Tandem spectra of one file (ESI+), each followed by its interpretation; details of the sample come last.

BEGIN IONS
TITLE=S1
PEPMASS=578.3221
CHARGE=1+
70.065 911 C4H8N+
72.081 999 C4H10N+
74.060 111 C3H8NO+
84.045 117 C4H6NO+
84.081 201 C5H10N+
86.097 763 C5H12N+
87.044 172 C4H7O2+
89.060 421
103.039 432 C4H7O3+
120.081 220 C8H10N+
129.102 208 C6H13N2O+
133.086 263
136.076 340 C8H10NO+
157.098 364 C7H13N2O2+
173.129 203 C8H17N2O2+
185.092 339 C8H13N2O3+
263.140 131 C14H19N2O3+
284.160 259 C13H22N3O4+
END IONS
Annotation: C28H44N5O8+; most likely C28H43N5O8 as [M+H]+. No structure assigned. (p = 0.96). Eluted at 2.5 min.

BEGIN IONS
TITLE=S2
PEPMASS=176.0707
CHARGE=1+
130.065 999 C9H8N+
131.069 107
132.044 71 C8H6NO+
141.049 40
157.017 42
176.071 98 precursor
END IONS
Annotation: C10H10NO2+; most likely C10H9NO2 as [M+H]+. No structure assigned. (p = 0.99). Eluted at 2.7 min.
Ranked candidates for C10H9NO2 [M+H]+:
Indole-3-acetic acid, O=C(O)Cc1c[nH]c2ccccc12 (0.38)
1,4-dihydroquinoline-4-carboxylic acid, O=C(O)C1C=CNc2ccccc21 (0.04)
2-(1H-isoindol-1-yl)acetic acid, O=C(O)CC1N=Cc2ccccc21 (0.04)
something else (0.54)

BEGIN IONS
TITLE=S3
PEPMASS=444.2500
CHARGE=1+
70.066 142 C4H8N+
72.081 211 C4H10N+
86.097 494 C5H12N+
89.060 597
133.086 313
137.060 159 C8H9O2+
147.044 227 C9H7O2+
152.071 240 C8H10NO2+
173.129 157 C8H17N2O2+
177.112 109
180.102 137 C10H14NO2+
201.124 140 C9H17N2O3+
250.144 320 C14H20NO3+
267.170 215 C14H23N2O3+
283.144 110 C17H19N2O2+
301.154 999 C17H21N2O3+
302.157 195
444.250 521 precursor
END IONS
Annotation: The ion is C24H34N3O5+. (p = 0.93). Eluted at 2.8 min.

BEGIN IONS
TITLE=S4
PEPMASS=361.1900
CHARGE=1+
56.050 135 C3H6N+
70.066 588 C4H8N+
72.081 437 C4H10N+
84.081 141 C5H10N+
86.097 999 C5H12N+
104.053 207
116.071 195 C5H10NO2+
120.081 283 C8H10N+
129.102 189 C6H13N2O+
136.076 84 C8H10NO+
150.058 67
185.165 349 C10H21N2O+
213.160 128 C11H21N2O2+
219.150 87 C13H19N2O+
229.155 274 C11H21N2O3+
247.119 85 C12H15N4O2+
315.181 147 C17H23N4O2+
361.192 323
END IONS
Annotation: The ion is C18H25N4O4+. (p = 0.92). Eluted at 2.1 min.

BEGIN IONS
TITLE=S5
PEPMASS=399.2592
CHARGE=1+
70.066 810 C4H8N+
71.069 34
72.081 60 C4H10N+
86.097 197 C5H12N+
116.071 85 C5H10NO2+
120.081 43 C8H10N+
126.091 37
143.118 148 C7H15N2O+
183.150 38
188.068 41
202.060 68 C10H8N3O2+
229.155 999 C11H21N2O3+
230.158 123
253.153 33
END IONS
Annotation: C19H35N4O5+; most likely C19H34N4O5 as [M+H]+. No structure assigned. (p = 0.96). Eluted at 2.5 min.
Ranked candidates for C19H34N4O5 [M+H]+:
CCC(C)C(NC(=O)CN)C(=O)NC(C(=O)N1CCCC1C(=O)O)C(C)CC (in silico) (0.07)
CCC(C)C(NC(=O)CN)C(=O)NC(CC(C)C)C(=O)N1CCCC1C(=O)O (in silico) (0.06)
something else (0.87)

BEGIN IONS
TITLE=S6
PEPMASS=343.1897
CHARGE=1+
70.066 298 C4H8N+
72.081 193 C4H10N+
84.081 118 C5H10N+
86.097 310 C5H12N+
110.071 73 C5H8N3+
112.087 59 C5H10N3+
129.102 127 C6H13N2O+
130.065 239 C9H8N+
153.066 143 C7H9N2O2+
155.082 244 C7H11N2O2+
173.093 47
197.102 48 C8H13N4O2+
200.139 45 C9H18N3O2+
239.059 173
284.139 614 C16H18N3O2+
285.141 48
326.161 138 C17H20N5O2+
343.189 999 precursor
END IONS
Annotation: C17H23N6O2+; most likely C17H22N6O2 as [M+H]+. No structure assigned. (p = 0.90). Eluted at 1.2 min.
Ranked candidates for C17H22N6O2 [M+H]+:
NC(N)=NCCCC1NC(=O)C(Cc2c[nH]c3ccccc23)NC1=O (0.50)
something else (0.50)

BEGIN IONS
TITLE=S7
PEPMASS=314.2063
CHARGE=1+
56.050 87 C3H6N+
70.065 570 C4H8N+
72.081 999 C4H10N+
74.060 85 C3H8NO+
84.081 502 C5H10N+
86.096 559 C5H12N+
110.071 457 C5H8N3+
116.071 683 C5H10NO2+
129.102 212 C6H13N2O+
147.113 107 C6H15N2O2+
149.060 928 C9H9O2+
156.077 109 C6H10N3O2+
171.149 327 C9H19N2O+
187.112 107 C13H15O+
215.140 329 C10H19N2O3+
268.202 245 C14H26N3O2+
305.138 269
314.207 849 precursor
END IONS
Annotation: C15H28N3O4+; most likely C15H27N3O4 as [M+H]+. No structure assigned. (p = 0.95). Eluted at 1.2 min.
Ranked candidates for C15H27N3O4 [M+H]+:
Val-Val-Pro, CC(C)C(N)C(=O)NC(C(=O)N1CCCC1C(=O)O)C(C)C (0.38)
something else (0.62)

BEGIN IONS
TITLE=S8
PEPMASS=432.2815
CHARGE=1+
70.065 106
72.081 88
84.081 35
86.097 353
87.044 50 C4H7O2+
89.060 999 C4H9O2+
90.063 41
102.055 42
129.102 35
133.086 643 C6H13O3+
134.089 43
143.118 35
171.113 53
177.112 170 C8H17O4+
243.134 45
391.246 41
415.254 134 C18H39O10+
416.257 37
END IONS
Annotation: The ion is C18H42NO10+. (p = 1.00). Eluted at 2.2 min.

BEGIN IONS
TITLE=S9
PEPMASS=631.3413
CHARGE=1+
60.045 186 C2H6NO+
70.065 408 C4H8N+
72.081 430 C4H10N+
84.044 127 C4H6NO+
84.081 79 C5H10N+
86.097 999 C5H12N+
87.055 177 C3H7N2O+
105.066 441 C3H9N2O2+
129.102 133 C6H13N2O+
132.077 128 C4H10N3O2+
181.061 181 C8H9N2O3+
200.139 200 C9H18N3O2+
216.098 954
228.135 207 C10H18N3O3+
243.108 309
290.134 131
300.129 189
329.182 145
END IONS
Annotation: C26H47N8O10+; most likely C26H46N8O10 as [M+H]+. No structure assigned. (p = 0.91). Eluted at 2.1 min.

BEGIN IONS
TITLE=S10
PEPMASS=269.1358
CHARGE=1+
69.070 53 C5H9+
70.066 87 C4H8N+
72.081 61 C4H10N+
84.081 162 C5H10N+
86.097 218 C5H12N+
87.100 24
110.071 28
120.081 232 C8H10N+
129.102 62 C6H13N2O+
145.101 28
154.086 25 C8H12NO2+
180.012 78
187.111 45
205.122 27
215.107 23
225.079 44
233.117 68
269.135 999 precursor
END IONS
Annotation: The ion is C9H21N2O7+. May be an in-source fragment. (p = 0.95). Eluted at 2.1 min.

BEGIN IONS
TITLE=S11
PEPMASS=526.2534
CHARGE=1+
60.045 220 C2H6NO+
70.029 46 C3H4NO+
70.065 156 C4H8N+
72.081 46 C4H10N+
86.097 999 C5H12N+
120.081 45 C8H10N+
129.102 46 C6H13N2O+
136.076 635 C8H10NO+
165.055 89 C9H9O3+
173.129 79 C8H17N2O2+
182.081 526 C9H12NO3+
183.112 160 C9H15N2O2+
193.098 65 C10H13N2O2+
239.102 295 C11H15N2O4+
244.129 49 C10H18N3O4+
270.146 64 C12H20N3O4+
280.129 61 C13H18N3O4+
326.133 196
END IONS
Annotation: C23H36N5O9+; most likely C23H35N5O9 as [M+H]+. No structure assigned. Class: Polypeptides. (p = 0.94). Eluted at 1.5 min.
Ranked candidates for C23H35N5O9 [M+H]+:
CC(C)CC(N)C(=O)NC(CO)C(=O)NC(CO)C(=O)NCC(=O)NC(Cc1ccc(O)cc1)C(=O)O (in silico) (0.21)
something else (0.79)

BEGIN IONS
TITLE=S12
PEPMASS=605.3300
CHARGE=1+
70.065 999 C4H8N+
72.081 694 C4H10N+
74.060 118 C3H8NO+
84.045 82 C4H6NO+
84.081 114 C5H10N+
86.097 914 C5H12N+
87.055 77 C3H7N2O+
102.055 119 C4H8NO2+
129.103 184 C6H13N2O+
136.076 213 C8H10NO+
143.117 76
173.128 75 C8H17N2O2+
185.165 327 C10H21N2O+
187.107 101 C8H15N2O3+
201.123 117 C9H17N2O3+
213.158 143
279.134 601
393.178 78 C18H25N4O6+
END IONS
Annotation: C29H45N6O8+; most likely C29H44N6O8 as [M+H]+. No structure assigned. (p = 0.98). Eluted at 2.1 min.

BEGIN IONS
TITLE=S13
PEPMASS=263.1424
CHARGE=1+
56.050 400 C3H6N+
61.011 107 C2H5S+
74.060 47 C3H8NO+
86.097 88 C5H12N+
104.053 999 C4H10NS+
105.057 40
116.071 52 C5H10NO2+
120.081 41 C8H10N+
132.102 50 C6H14NO2+
215.139 70 C10H19N2O3+
263.142 88 precursor
END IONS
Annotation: C11H23N2O3S+; most likely C11H22N2O3S as [M+H]+. No structure assigned. Class: Carboxylic acids and derivatives. (p = 0.99). Eluted at 1.6 min.
Ranked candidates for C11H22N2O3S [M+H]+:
methionylisoleucine, CCC(C)C(NC(=O)C(N)CCSC)C(=O)O (0.42)
Met-Leu, CSCCC(N)C(=O)NC(CC(C)C)C(=O)O (0.17)
something else (0.41)

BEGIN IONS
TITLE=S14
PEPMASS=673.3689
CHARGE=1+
72.081 105 C4H10N+
84.045 238 C4H6NO+
86.097 175 C5H12N+
101.071 501 C4H9N2O+
130.065 225 C9H8N+
132.102 157 C6H14NO2+
159.092 114 C10H11N2+
269.140 178
270.123 236
287.150 119
297.121 98
297.132 101
298.117 172
315.144 138
343.166 351
344.173 999
345.177 189
426.177 192 C21H24N5O5+
END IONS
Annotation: C32H49N8O8+; most likely C32H48N8O8 as [M+H]+. No structure assigned. Class: Polypeptides. (p = 0.97). Eluted at 2.8 min.

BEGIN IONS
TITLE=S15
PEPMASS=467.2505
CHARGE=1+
70.066 610 C4H8N+
72.081 785 C4H10N+
74.060 653 C3H8NO+
84.045 171 C4H6NO+
84.081 286 C5H10N+
86.097 999 C5H12N+
101.071 191 C4H9N2O+
110.071 136 C5H8N3+
120.081 402 C8H10N+
129.103 312 C6H13N2O+
136.076 219 C8H10NO+
143.118 115 C7H15N2O+
166.086 488 C9H12NO2+
173.129 863 C8H17N2O2+
201.123 427 C9H17N2O3+
267.134 689 C13H19N2O4+
268.137 145
353.179 145
END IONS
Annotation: C22H35N4O7+; most likely C22H34N4O7 as [M+H]+. No structure assigned. (p = 0.93). Eluted at 2.2 min.

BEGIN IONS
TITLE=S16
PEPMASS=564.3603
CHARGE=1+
70.065 71
72.081 66
86.097 98
87.044 120 C4H7O2+
89.060 999 C4H9O2+
90.063 35
131.071 33
133.086 629 C6H13O3+
134.089 42
177.112 163 C8H17O4+
547.333 39
END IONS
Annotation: The ion is C24H54NO13+. (p = 1.00). Eluted at 2.4 min.

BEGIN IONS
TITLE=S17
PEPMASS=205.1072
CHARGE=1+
55.055 260 C4H7+
59.050 51
69.034 41 C4H5O+
83.049 284 C5H7O+
87.044 902 C4H7O2+
88.048 37
101.060 999 C5H9O2+
102.063 56
105.055 124 C4H9O3+
119.070 44 C5H11O3+
END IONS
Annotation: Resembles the [M+H]+ spectrum of 3-hydroxybutyroyl 5-aminovaleric acid (CC(O)CC(=O)NCCCCC(=O)O, m/z 204.1230); the precursor differs by +O -HN. That gives C9H16O5 ([M+H]+). Treat the relationship as a lead only. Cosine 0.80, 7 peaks. Eluted at 2.3 min.

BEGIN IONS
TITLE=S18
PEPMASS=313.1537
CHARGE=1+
86.097 93 C5H12N+
111.044 43 C6H7O2+
120.081 999 C8H10N+
121.084 84
145.101 42 C11H13+
166.086 77 C9H12NO2+
183.117 39
189.128 107 C13H17O+
207.117 70 C16H15+
209.133 41 C16H17+
213.164 71 C16H21+
221.133 57 C17H17+
231.175 53
249.164 344
250.167 88
267.174 209
268.178 46
295.170 121
END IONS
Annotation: [M+H]+ of C18H20N2O3: Phe-Phe, NC(Cc1ccccc1)C(=O)NC(Cc1ccccc1)C(=O)O, or an isomer much like it. (p = 0.97). Eluted at 2.4 min.
Ranked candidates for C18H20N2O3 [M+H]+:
Phe-Phe, NC(Cc1ccccc1)C(=O)NC(Cc1ccccc1)C(=O)O (0.97)
something else (0.03)

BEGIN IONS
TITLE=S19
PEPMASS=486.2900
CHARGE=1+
70.066 723 C4H8N+
72.081 268 C4H10N+
84.081 47 C5H10N+
86.097 180 C5H12N+
114.060 43
141.102 60 C7H13N2O+
159.917 43
169.098 93 C8H13N2O2+
171.149 200 C9H19N2O+
187.108 105 C8H15N2O3+
199.144 236 C10H19N2O2+
204.100 54
217.119 999 C9H17N2O4+
218.121 49
288.156 256 C12H22N3O5+
486.295 51 precursor
END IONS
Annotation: C22H40N5O7+; most likely C22H39N5O7 as [M+H]+. No structure assigned. (p = 0.93). Eluted at 1.3 min.

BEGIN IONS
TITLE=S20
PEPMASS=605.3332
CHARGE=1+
70.065 999 C4H8N+
72.081 490 C4H10N+
74.060 74 C3H8NO+
84.044 42 C4H6NO+
84.081 102 C5H10N+
86.097 469 C5H12N+
101.071 42 C4H9N2O+
104.053 36
110.071 59 C5H8N3+
120.081 72 C8H10N+
129.102 116 C6H13N2O+
136.076 107 C8H10NO+
187.108 125 C8H15N2O3+
197.092 70 C9H13N2O3+
214.118 268 C9H16N3O3+
215.140 67 C10H19N2O3+
279.134 616
280.136 36
END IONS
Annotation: The ion is C29H45N6O8+. (p = 1.00). Eluted at 2.5 min.

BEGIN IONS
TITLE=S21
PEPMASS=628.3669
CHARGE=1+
70.065 999 C4H8N+
84.045 139 C4H6NO+
86.097 594 C5H12N+
89.071 120 C3H9N2O+
101.071 257 C4H9N2O+
132.102 216 C6H14NO2+
141.102 132 C7H13N2O+
157.097 736 C7H13N2O2+
169.097 151 C8H13N2O2+
185.092 691 C8H13N2O3+
200.103 348 C8H14N3O3+
214.156 117 C10H20N3O2+
238.119 277 C11H16N3O3+
256.129 355
273.156 269 C11H21N4O4+
297.155 266
384.188 534 C16H26N5O6+
497.272 196
END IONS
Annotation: C28H50N7O9+; most likely C28H49N7O9 as [M+H]+. No structure assigned. (p = 0.96). Eluted at 2.4 min.

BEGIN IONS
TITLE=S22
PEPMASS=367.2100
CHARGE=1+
81.070 34
86.097 49
95.086 98 C7H11+
119.086 39
215.179 49 C16H23+
225.164 227 C17H21+
226.167 39
243.174 376 C17H23O+
244.177 84
271.169 82 C18H23O2+
285.185 51 C19H25O2+
289.179 999 C18H25O3+
290.183 228
303.195 39
331.190 50 C20H27O4+
349.201 217 C20H29O5+
350.204 51
367.210 157 precursor
END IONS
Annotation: C20H31O6+; most likely C20H30O6 as [M+H]+. No structure assigned. (p = 0.94). Eluted at 2.7 min.

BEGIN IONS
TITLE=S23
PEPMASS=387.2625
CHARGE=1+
70.065 168 C4H8N+
72.081 173 C4H10N+
84.044 47 C4H6NO+
84.081 90 C5H10N+
86.097 999 C5H12N+
87.100 42
110.071 52 C5H8N3+
115.087 45 C5H11N2O+
120.081 63 C8H10N+
129.102 92 C6H13N2O+
132.102 119 C6H14NO2+
143.082 58 C6H11N2O2+
157.134 332 C8H17N2O+
185.129 177 C9H17N2O2+
203.139 170 C9H19N2O3+
211.144 43 C11H19N2O2+
245.187 80 C12H25N2O3+
256.167 70 C12H22N3O3+
END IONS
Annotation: C18H35N4O5+; most likely C18H34N4O5 as [M+H]+. No structure assigned. (p = 0.91). Eluted at 2.4 min.
Ranked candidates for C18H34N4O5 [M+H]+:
CCC(C)C(N)C(=O)NC(C)C(=O)NC(C)C(=O)NC(C(=O)O)C(C)CC (0.09)
CCC(C)C(NC(=O)C(NC(=O)C(C)NC(=O)C(C)N)C(C)CC)C(=O)O (0.06)
CCC(C)C(NC(=O)C(C)NC(=O)C(C)NC(=O)C(N)CC(C)C)C(=O)O (in silico) (0.03)
something else (0.82)

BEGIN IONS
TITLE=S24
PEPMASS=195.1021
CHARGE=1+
55.018 259 C3H3O+
81.070 287 C6H9+
89.060 332
93.070 425 C7H9+
95.086 237 C7H11+
97.065 267 C6H9O+
107.086 393 C8H11+
108.081 315
111.044 342 C6H7O2+
113.964 335
121.101 488 C9H13+
135.117 316
139.112 617 C9H15O+
148.076 511
149.096 664 C10H13O+
167.107 999 C10H15O2+
172.978 230
195.102 245 precursor
END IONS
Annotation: The ion is C11H15O3+. (p = 1.00). Eluted at 2.6 min.

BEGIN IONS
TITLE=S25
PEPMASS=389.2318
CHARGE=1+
70.066 248 C4H8N+
72.081 591 C4H10N+
74.060 110 C3H8NO+
82.065 85 C5H8N+
84.081 999 C5H10N+
86.097 853 C5H12N+
98.096 239 C6H12N+
110.071 94
120.080 108 C8H10N+
128.071 670 C6H10NO2+
129.102 246 C6H13N2O+
130.086 515 C6H12NO2+
136.076 148 C8H10NO+
142.086 296 C7H12NO2+
147.113 101 C6H15N2O2+
173.129 81 C8H17N2O2+
203.103 602 C8H15N2O4+
389.229 483 precursor
END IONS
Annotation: C18H33N2O7+; most likely C18H32N2O7 as [M+H]+. No structure assigned. (p = 0.92). Eluted at 1.7 min.

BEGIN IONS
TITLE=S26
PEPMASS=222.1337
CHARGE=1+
55.055 123 C4H7+
56.965 105
59.050 721 C3H7O+
69.034 132 C4H5O+
83.086 229 C6H11+
87.044 632 C4H7O2+
101.060 941 C5H9O2+
119.070 999 C5H11O3+
124.076 96
126.091 317
149.023 300
162.054 131
176.981 129
177.055 107
182.065 109
191.070 216
199.996 156
200.076 553
END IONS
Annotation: The ion is C9H20NO5+. (p = 1.00). Eluted at 2.4 min.

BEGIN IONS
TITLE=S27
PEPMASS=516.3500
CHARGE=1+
70.066 118
72.081 131
81.070 82 C6H9+
86.097 291
113.096 94 C7H13O+
120.081 204
157.101 105 C12H13+
180.102 99 C10H14NO2+
251.180 219 C19H23+
269.189 103 C19H25O+
363.268 112
381.280 155 C26H37O2+
409.274 754
410.276 258
427.284 999 C27H39O4+
428.288 359
445.295 426 C27H41O5+
446.298 134
END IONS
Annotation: The ion is C27H50NO8+. Class: Steroids and steroid derivatives. (p = 0.91). Eluted at 2.9 min.

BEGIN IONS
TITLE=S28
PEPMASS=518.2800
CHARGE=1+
70.065 446 C4H8N+
72.081 482 C4H10N+
74.061 167 C3H8NO+
84.045 114 C4H6NO+
84.081 129 C5H10N+
86.097 999 C5H12N+
110.072 162 C5H8N3+
120.081 147 C8H10N+
129.102 145 C6H13N2O+
132.102 103 C6H14NO2+
136.076 146 C8H10NO+
143.118 663 C7H15N2O+
171.113 295 C8H15N2O2+
173.128 141 C8H17N2O2+
201.123 326 C9H17N2O3+
229.118 145 C10H17N2O4+
286.139 464 C12H20N3O5+
299.061 115
END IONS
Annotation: C22H40N5O9+; most likely C22H39N5O9 as [M+H]+. No structure assigned. (p = 0.93). Eluted at 2.2 min.

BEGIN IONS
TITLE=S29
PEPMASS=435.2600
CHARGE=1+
70.066 325 C4H8N+
72.081 999 C4H10N+
84.081 118 C5H10N+
86.097 710 C5H12N+
88.039 319 C3H6NO2+
120.081 229 C8H10N+
129.102 120 C6H13N2O+
132.102 84 C6H14NO2+
136.076 82 C8H10NO+
143.118 312 C7H15N2O+
166.086 150 C9H12NO2+
171.113 359 C8H15N2O2+
185.165 148 C10H21N2O+
265.154 213 C14H21N2O3+
322.173 150
329.215 85
348.124 158
435.261 262 precursor
END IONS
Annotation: C22H35N4O5+; most likely C22H34N4O5 as [M+H]+. No structure assigned. (p = 0.96). Eluted at 2.5 min.

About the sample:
Organism or sample type: Rattus norvegicus
Instrument: Q Exactive
Sample: material: feces
Project: ONR RatStudy
